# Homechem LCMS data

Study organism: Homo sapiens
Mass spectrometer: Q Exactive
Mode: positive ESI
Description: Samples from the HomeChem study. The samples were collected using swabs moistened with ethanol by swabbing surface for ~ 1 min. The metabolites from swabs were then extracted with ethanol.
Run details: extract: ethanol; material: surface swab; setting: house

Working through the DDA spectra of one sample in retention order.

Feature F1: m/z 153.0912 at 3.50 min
30-100% at m/z 111.0806 [C7H11O+] 153.0912 [C9H13O2+ precursor].
10-30% at m/z 79.0545 [C6H7+] 81.0702 [C6H9+] 93.0700 [C7H9+] 95.0493 [C6H7O+] 107.0857 [C8H11+] 109.0650 [C7H9O+] 125.0962 [C8H13O+] 135.0806 [C9H11O+].
0-10% at m/z 83.0494 83.0859 91.0543 [C7H7+] 93.0338 95.0856 97.0649 111.0443 [C6H7O2+] 117.0700 125.0599 [C7H9O2+] 135.1167.
Assignment: Ion formula C9H13O2+; adduct and structure open.

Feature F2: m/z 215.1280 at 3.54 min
30-100% at m/z 95.0857 [C7H11+] 123.0806 [C8H11O+] 151.0756 [C9H11O2+].
10-30% at m/z 81.0701 [C6H9+] 101.0234 [C4H5O3+] 105.0700 [C8H9+] 145.1013 157.1015 159.1171 169.1012 173.0967 173.1327 197.1328 215.1271 [C11H19O4+ precursor].
0-10% at m/z 79.0545 [C6H7+] 107.0857 [C8H11+] 119.0856 [C9H11+] 131.0856 [C10H11+] 133.0653 [C9H9O+] 155.0858 159.0809 169.0861 [C9H13O3+].
Assignment: C11H19O4+; most likely C11H18O4 as [M+H]+. No structure assigned.

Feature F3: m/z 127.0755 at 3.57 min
30-100% at m/z 83.0494 [C5H7O+].
10-30% at m/z 81.0702 [C6H9+] 127.0755 [C7H11O2+ precursor].
0-10% at m/z 79.0545 [C6H7+] 85.0650 [C5H9O+] 99.0442 99.0806 109.0650 [C7H9O+] 109.1013.
Assignment: Ion formula C7H11O2+; adduct and structure open.

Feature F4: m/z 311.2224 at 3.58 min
30-100% at m/z 125.0962 [C8H13O+] 157.0497 [C7H9O4+] 203.1068 247.1331 249.1127 265.1437.
10-30% at m/z 81.0701 [C6H9+] 93.0701 [C7H9+] 95.0856 [C7H11+] 99.0442 [C5H7O2+] 99.0806 [C6H11O+] 107.0856 [C8H11+] 123.0806 [C8H11O+] 127.1119 [C8H15O+] 149.0963 [C10H13O+] 151.1120 [C10H15O+] 156.0117 156.0769 159.1169 [C12H15+] 231.1017 275.2010 [C18H27O2+] 293.1401.
Assignment: Ion formula C18H31O4+; adduct and structure open.

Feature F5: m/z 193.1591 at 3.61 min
30-100% at m/z 107.0856 [C8H11+] 109.1013 [C8H13+] 119.0856 [C9H11+] 133.1013 [C10H13+] 135.1169 [C10H15+] 175.1483 [C13H19+] 193.1589 [C13H21O+ precursor].
10-30% at m/z 81.0701 [C6H9+] 83.0494 [C5H7O+] 93.0700 [C7H9+] 95.0856 [C7H11+] 105.0700 [C8H9+] 109.0649 [C7H9O+] 121.1013 [C9H13+] 123.0805 [C8H11O+] 135.0806 137.0962 [C9H13O+] 147.1169 [C11H15+] 149.1327 [C11H17+] 151.1119 [C10H15O+].
0-10% at m/z 123.1169 [C9H15+] 151.1482.
Assignment: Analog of b-Caryophyllene oxide (C=C1CCC2OC2(C)CCC2C1CC2(C)C); mass difference -28.0313, -C2H4. Formula C13H20O, [M+H]+. Treat the relationship as a lead only.

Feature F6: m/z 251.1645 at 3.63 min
30-100% at m/z 81.0701 [C6H9+] 85.0650 [C5H9O+] 93.0700 [C7H9+] 95.0856 [C7H11+] 99.0442 [C5H7O2+] 105.0700 [C8H9+] 107.0857 [C8H11+] 109.0648 [C7H9O+] 109.1013 [C8H13+] 119.0857 [C9H11+] 121.1012 [C9H13+] 123.0805 [C8H11O+] 125.0962 [C8H13O+] 133.1012 [C10H13+] 135.0806 [C9H11O+] 145.1012 [C11H13+] 147.1170 [C11H15+] 149.0962 [C10H13O+] 175.1119 [C12H15O+] 205.1223 [C13H17O2+] 233.1536 [C15H21O2+] 251.1641 [C15H23O3+ precursor].
Assignment: Ion formula C15H23O3+; adduct and structure open.

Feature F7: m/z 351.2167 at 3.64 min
30-100% at m/z 351.2151 [C20H31O5+ precursor].
10-30% at m/z 99.0442 [C5H7O2+] 107.0856 [C8H11+] 109.0649 [C7H9O+] 125.0962 [C8H13O+] 153.0912 [C9H13O2+].
0-10% at m/z 93.0700 [C7H9+] 95.0856 [C7H11+] 99.0805 [C6H11O+] 101.0599 [C5H9O2+] 111.0805 [C7H11O+] 119.0856 [C9H11+] 123.0805 [C8H11O+] 133.1012 [C10H13+] 135.0806 [C9H11O+] 145.1013 [C11H13+] 147.1171 [C11H15+] 149.0963 [C10H13O+] 165.0912 [C10H13O2+] 193.1223 [C12H17O2+] 211.1330 [C12H19O3+] 333.2059 [C20H29O4+].
Assignment: Ion formula C20H31O5+; adduct and structure open.

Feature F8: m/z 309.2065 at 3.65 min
30-100% at m/z 81.0702 [C6H9+] 93.0701 [C7H9+] 95.0857 [C7H11+] 99.0442 [C5H7O2+] 105.0701 [C8H9+] 107.0856 [C8H11+] 109.0650 [C7H9O+] 111.0806 [C7H11O+] 119.0857 [C9H11+] 121.1014 [C9H13+] 123.0806 [C8H11O+] 125.0963 [C8H13O+] 127.1119 [C8H15O+] 133.1013 [C10H13+] 135.0806 [C9H11O+] 139.0755 [C8H11O2+] 145.1015 [C11H13+] 149.0964 [C10H13O+] 163.1117 [C11H15O+] 205.1227 [C13H17O2+] 291.1963 [C18H27O3+] 309.2059 [C18H29O4+ precursor].
Assignment: Ion formula C18H29O4+; adduct and structure open.
